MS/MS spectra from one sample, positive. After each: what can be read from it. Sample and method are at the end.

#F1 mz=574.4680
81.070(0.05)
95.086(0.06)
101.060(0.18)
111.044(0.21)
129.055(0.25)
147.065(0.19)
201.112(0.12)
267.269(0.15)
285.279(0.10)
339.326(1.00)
Composition C32H64NO7+; not identified further. Class: Fatty Acyls. Confidence 0.99. Observed at 12.8 min.
Assigned peaks: 339.326 = C22H43O2+; 285.279 = C18H37O2+; 267.269 = C18H35O+; 201.112 = C10H17O4+; 111.044 = C6H7O2+; 101.060 = C5H9O2+; 95.086 = C7H11+; 81.070 = C6H9+

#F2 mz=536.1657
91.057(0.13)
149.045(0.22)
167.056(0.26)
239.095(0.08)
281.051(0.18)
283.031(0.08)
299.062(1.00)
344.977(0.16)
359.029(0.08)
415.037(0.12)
Unassigned. Observed at 12.4 min.

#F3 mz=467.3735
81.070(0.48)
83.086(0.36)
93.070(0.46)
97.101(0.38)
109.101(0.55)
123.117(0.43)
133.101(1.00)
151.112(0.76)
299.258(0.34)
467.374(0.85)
Composition C28H51O5+; not identified further. Confidence 0.91. Observed at 11.4 min.
Assigned peaks: 467.374 = C28H51O5+ (precursor); 299.258 = C18H35O3+; 151.112 = C10H15O+; 133.101 = C10H13+; 123.117 = C9H15+; 109.101 = C8H13+; 97.101 = C7H13+; 93.070 = C7H9+; 83.086 = C6H11+; 81.070 = C6H9+

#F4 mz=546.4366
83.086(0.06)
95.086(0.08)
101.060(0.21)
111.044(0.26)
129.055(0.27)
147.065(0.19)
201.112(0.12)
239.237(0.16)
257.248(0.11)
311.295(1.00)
Composition C30H60NO7+; not identified further. Class: Fatty Acyls. Confidence 0.99. Observed at 12.0 min.
Assigned peaks: 311.295 = C20H39O2+; 257.248 = C16H33O2+; 239.237 = C16H31O+; 201.112 = C10H17O4+; 111.044 = C6H7O2+; 101.060 = C5H9O2+; 95.086 = C7H11+; 83.086 = C6H11+

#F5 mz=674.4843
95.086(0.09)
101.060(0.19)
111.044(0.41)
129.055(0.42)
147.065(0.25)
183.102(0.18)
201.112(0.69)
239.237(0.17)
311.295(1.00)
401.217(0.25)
C36H68NO10+; most likely C36H64O10 as [M+NH4]+. No structure assigned. Confidence 0.98. Observed at 12.0 min.
Assigned peaks: 401.217 = C20H33O8+; 311.295 = C20H39O2+; 239.237 = C16H31O+; 201.112 = C10H17O4+; 183.102 = C10H15O3+; 111.044 = C6H7O2+; 101.060 = C5H9O2+; 95.086 = C7H11+

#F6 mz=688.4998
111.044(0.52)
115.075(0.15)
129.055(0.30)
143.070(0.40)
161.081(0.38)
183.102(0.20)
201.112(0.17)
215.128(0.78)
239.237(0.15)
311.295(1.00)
C37H70NO10+; most likely C37H66O10 as [M+NH4]+. No structure assigned. Confidence 0.97. Observed at 12.5 min.
Assigned peaks: 311.295 = C20H39O2+; 239.237 = C16H31O+; 215.128 = C11H19O4+; 201.112 = C10H17O4+; 183.102 = C10H15O3+; 161.081 = C7H13O4+; 143.070 = C7H11O3+; 115.075 = C6H11O2+; 111.044 = C6H7O2+

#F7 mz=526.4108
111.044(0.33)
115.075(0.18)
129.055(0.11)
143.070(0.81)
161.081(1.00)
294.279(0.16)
Composition C30H56NO6+; not identified further. This ion alone may not settle the call. Confidence 0.94. Observed at 11.6 min.
Assigned peaks: 294.279 = C19H36NO+; 161.081 = C7H13O4+; 143.070 = C7H11O3+; 115.075 = C6H11O2+; 111.044 = C6H7O2+

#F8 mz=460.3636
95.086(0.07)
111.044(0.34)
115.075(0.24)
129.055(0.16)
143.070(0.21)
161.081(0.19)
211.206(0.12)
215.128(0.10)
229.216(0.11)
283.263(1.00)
C25H50NO6+; most likely C25H46O6 as [M+NH4]+. No structure assigned. Class: Fatty Acyls. Confidence 0.99. Observed at 11.8 min.
Assigned peaks: 283.263 = C18H35O2+; 229.216 = C14H29O2+; 215.128 = C11H19O4+; 211.206 = C14H27O+; 161.081 = C7H13O4+; 143.070 = C7H11O3+; 115.075 = C6H11O2+; 111.044 = C6H7O2+; 95.086 = C7H11+

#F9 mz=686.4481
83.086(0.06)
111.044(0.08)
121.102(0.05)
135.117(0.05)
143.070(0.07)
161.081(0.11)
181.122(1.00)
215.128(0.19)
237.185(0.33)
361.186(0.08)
C36H64NO11+; most likely C36H60O11 as [M+NH4]+. No structure assigned. Confidence 0.93. Observed at 11.3 min.
Assigned peaks: 361.186 = C17H29O8+; 237.185 = C15H25O2+; 215.128 = C11H19O4+; 181.122 = C11H17O2+; 161.081 = C7H13O4+; 143.070 = C7H11O3+; 135.117 = C10H15+; 121.102 = C9H13+; 111.044 = C6H7O2+; 83.086 = C6H11+

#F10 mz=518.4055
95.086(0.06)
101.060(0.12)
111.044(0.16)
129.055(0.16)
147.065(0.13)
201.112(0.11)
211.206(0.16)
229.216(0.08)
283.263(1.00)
C28H56NO7+; most likely C28H52O7 as [M+NH4]+. No structure assigned. Confidence 0.98. Observed at 11.6 min.
Assigned peaks: 283.263 = C18H35O2+; 229.216 = C14H29O2+; 211.206 = C14H27O+; 201.112 = C10H17O4+; 111.044 = C6H7O2+; 101.060 = C5H9O2+; 95.086 = C7H11+

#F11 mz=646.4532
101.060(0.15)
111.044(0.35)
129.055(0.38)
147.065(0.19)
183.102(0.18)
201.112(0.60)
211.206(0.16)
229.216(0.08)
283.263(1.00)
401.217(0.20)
C34H64NO10+; most likely C34H60O10 as [M+NH4]+. No structure assigned. Confidence 0.99. Observed at 11.5 min.
Assigned peaks: 401.217 = C20H33O8+; 283.263 = C18H35O2+; 229.216 = C14H29O2+; 211.206 = C14H27O+; 201.112 = C10H17O4+; 183.102 = C10H15O3+; 111.044 = C6H7O2+; 101.060 = C5H9O2+

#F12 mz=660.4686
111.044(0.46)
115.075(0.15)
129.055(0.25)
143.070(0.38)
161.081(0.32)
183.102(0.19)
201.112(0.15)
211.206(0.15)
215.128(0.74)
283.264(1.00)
C35H66NO10+; most likely C35H62O10 as [M+NH4]+. No structure assigned. Confidence 0.99. Observed at 11.9 min.
Assigned peaks: 283.264 = C18H35O2+; 215.128 = C11H19O4+; 211.206 = C14H27O+; 201.112 = C10H17O4+; 183.102 = C10H15O3+; 161.081 = C7H13O4+; 143.070 = C7H11O3+; 115.075 = C6H11O2+; 111.044 = C6H7O2+

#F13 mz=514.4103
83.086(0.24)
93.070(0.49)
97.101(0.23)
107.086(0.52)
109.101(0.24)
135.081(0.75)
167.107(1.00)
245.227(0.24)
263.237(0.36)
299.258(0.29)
Composition C29H56NO6+; not identified further. Confidence 0.99. Observed at 12.3 min.
Assigned peaks: 299.258 = C18H35O3+; 263.237 = C18H31O+; 245.227 = C18H29+; 167.107 = C10H15O2+; 135.081 = C9H11O+; 109.101 = C8H13+; 107.086 = C8H11+; 97.101 = C7H13+; 93.070 = C7H9+; 83.086 = C6H11+

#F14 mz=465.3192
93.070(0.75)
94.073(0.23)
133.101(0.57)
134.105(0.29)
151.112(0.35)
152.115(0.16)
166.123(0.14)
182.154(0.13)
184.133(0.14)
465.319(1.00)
C25H46NaO6+; most likely C25H46O6 as [M+Na]+. No structure assigned. Class: Fatty Acyls. This ion alone may not settle the call. Confidence 0.92. Observed at 11.8 min.
Assigned peaks: 465.319 = C25H46NaO6+ (precursor); 151.112 = C10H15O+; 133.101 = C10H13+; 93.070 = C7H9+

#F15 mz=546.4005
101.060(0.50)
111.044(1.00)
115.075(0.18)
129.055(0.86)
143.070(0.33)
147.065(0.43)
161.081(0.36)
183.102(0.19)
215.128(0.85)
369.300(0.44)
C29H56NO8+; most likely C29H52O8 as [M+NH4]+. No structure assigned. Confidence 1.00. Observed at 11.7 min.
Assigned peaks: 369.300 = C22H41O4+; 215.128 = C11H19O4+; 183.102 = C10H15O3+; 161.081 = C7H13O4+; 143.070 = C7H11O3+; 115.075 = C6H11O2+; 111.044 = C6H7O2+; 101.060 = C5H9O2+

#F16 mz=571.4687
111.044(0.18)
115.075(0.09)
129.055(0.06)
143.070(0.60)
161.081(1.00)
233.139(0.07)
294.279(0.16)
Precursor ion composition C32H63N2O6+; no structure assigned. Observed at 11.6 min.
Assigned peaks: 294.279 = C19H36NO+; 233.139 = C11H21O5+; 161.081 = C7H13O4+; 143.070 = C7H11O3+; 115.075 = C6H11O2+; 111.044 = C6H7O2+

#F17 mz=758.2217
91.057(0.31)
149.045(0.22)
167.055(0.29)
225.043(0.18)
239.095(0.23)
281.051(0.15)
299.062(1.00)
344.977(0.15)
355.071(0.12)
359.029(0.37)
Not annotated. Observed at 12.6 min.

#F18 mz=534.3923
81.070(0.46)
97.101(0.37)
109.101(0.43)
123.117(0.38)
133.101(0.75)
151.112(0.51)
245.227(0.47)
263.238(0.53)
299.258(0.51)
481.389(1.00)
Composition C33H53NNaO3+; not identified further. This ion alone may not settle the call. Confidence 0.94. Observed at 12.0 min.
Assigned peaks: 481.389 = C30H52NNaO2+•; 299.258 = C18H35O3+; 263.238 = C18H31O+; 245.227 = C18H29+; 151.112 = C10H15O+; 133.101 = C10H13+; 123.117 = C9H15+; 109.101 = C8H13+; 97.101 = C7H13+; 81.070 = C6H9+

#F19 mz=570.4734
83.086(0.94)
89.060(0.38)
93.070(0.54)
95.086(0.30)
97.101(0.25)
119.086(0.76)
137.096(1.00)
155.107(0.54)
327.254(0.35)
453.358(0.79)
C33H64NO6+; most likely C33H60O6 as [M+NH4]+. No structure assigned. Confidence 0.97. Observed at 12.6 min.
Assigned peaks: 453.358 = C27H49O5+; 327.254 = C19H35O4+; 155.107 = C9H15O2+; 137.096 = C9H13O+; 119.086 = C9H11+; 97.101 = C7H13+; 95.086 = C7H11+; 93.070 = C7H9+; 83.086 = C6H11+

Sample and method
Source given for the study: environmental samples
Acquired on: Q Exactive
Study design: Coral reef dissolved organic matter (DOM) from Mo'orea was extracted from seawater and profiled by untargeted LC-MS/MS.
Material: seawater DOM (PPL extract)
Method: Q Exactive LC-MS/MS, PPL extract
Setting: coral reef, Mo'orea
Data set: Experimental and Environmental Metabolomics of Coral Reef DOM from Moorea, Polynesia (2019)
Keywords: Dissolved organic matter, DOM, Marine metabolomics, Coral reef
